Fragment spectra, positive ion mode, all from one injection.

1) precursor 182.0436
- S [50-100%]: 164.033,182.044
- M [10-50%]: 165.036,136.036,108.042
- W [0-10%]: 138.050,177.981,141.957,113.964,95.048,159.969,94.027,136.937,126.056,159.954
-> Likely formula C8H7NO4 ([M+H]+, ion C8H8NO4+). Confidence 0.96. Elutes at 2.0 min.

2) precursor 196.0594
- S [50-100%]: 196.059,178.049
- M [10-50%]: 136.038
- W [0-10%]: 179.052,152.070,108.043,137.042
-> Composition C9H10NO4+; not identified further. Confidence 1.00. Elutes at 2.2 min.

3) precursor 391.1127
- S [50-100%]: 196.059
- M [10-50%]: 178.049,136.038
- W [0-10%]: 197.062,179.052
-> Composition C18H19N2O8+; not identified further. Likely class: Benzene and substituted derivatives. Confidence 1.00. Elutes at 2.2 min.

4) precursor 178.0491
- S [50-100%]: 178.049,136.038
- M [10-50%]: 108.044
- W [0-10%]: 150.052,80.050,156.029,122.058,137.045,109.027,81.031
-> C9H9NO4, seen as [M+H-H2O]+; assigned to N-Acetyl Mesalazine, CC(=O)Nc1ccc(O)c(C(=O)O)c1. Likely class: Benzene and substituted derivatives. Confidence 0.91. Elutes at 2.3 min.
Structure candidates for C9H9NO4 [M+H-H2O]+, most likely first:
- 0.91 N-Acetyl Mesalazine, CC(=O)Nc1ccc(O)c(C(=O)O)c1
- 0.09 something else

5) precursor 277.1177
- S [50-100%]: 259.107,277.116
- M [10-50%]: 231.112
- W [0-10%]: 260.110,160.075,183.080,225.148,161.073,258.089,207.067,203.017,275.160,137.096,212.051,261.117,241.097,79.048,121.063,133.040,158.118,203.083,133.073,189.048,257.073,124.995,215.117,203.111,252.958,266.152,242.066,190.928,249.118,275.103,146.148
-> Likely formula C14H16N2O4 ([M+H]+, ion C14H17N2O4+). Confidence 0.95. Elutes at 2.5 min.

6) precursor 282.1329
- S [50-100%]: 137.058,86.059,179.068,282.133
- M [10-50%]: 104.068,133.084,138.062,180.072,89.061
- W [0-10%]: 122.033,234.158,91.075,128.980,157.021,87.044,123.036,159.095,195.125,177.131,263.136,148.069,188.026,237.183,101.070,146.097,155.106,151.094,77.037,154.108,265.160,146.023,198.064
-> Likely formula C14H19NO5 ([M+H]+, ion C14H20NO5+). Confidence 0.94. Elutes at 2.6 min.
Structure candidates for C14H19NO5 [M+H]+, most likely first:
- 0.48 COc1cc(CCC(=O)NCCCC(=O)O)ccc1O
- 0.52 something else

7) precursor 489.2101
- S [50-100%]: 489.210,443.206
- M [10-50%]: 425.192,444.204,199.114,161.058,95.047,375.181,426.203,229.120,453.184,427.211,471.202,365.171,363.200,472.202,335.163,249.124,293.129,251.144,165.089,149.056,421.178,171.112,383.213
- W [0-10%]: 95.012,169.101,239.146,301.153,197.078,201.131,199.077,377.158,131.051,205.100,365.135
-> Likely formula C26H32O9 ([M+H]+, ion C26H33O9+). Confidence 0.97. Elutes at 2.9 min.
Structure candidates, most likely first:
- 0.12 Limonoate A-ring-lactone, CC1(C)OC2CC(=O)OCC23C1CC(=O)C1(C)C3CCC(C)(C(O)c2ccoc2)C12OC2C(=O)O as [M+H]+
- 0.06 isolimonoic acid, CC1(C)OCC2(C(O)CC(=O)O)C1CC(=O)C1(C)C2CCC2(C)C(c3ccoc3)OC(=O)C3OC321 as [M+H]+
- 0.06 CC1(C)OC(=O)CC(O)C2(C)C1CC(=O)C1(C)C2C(O)CC2(C)C(c3ccoc3)OC(=O)C3OC321 as [M+H]+
- 0.05 limonoic acid, CC1(C)OC(CC(=O)O)C2(CO)C1CC(=O)C1(C)C2CCC(C)(C(O)c2ccoc2)C12OC2C(=O)O as [M+H-H2O]+
- 0.04 CC1(C)OC(CC(=O)O)C2(CO)C1CC(=O)C1(C)C2CCC2(C)C(c3ccoc3)OC(=O)C3OC321 as [M+H]+
- 0.67 something else

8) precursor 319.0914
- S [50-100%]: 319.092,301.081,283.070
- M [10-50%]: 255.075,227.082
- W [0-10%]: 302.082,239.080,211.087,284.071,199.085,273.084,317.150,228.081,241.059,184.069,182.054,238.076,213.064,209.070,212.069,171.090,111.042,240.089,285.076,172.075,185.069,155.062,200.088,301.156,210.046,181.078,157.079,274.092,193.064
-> Composition C15H15N2O6+; not identified further. Confidence 1.00. Elutes at 3.1 min.

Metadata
Organism: Homo sapiens
Mass spectrometer: maXis
Study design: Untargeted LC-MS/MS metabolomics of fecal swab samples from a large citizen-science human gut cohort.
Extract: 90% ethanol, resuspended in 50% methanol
Material: feces
Clinical group: unhealthy (not otherwise specified)
Data set: AmericanGut3K dataset
Repository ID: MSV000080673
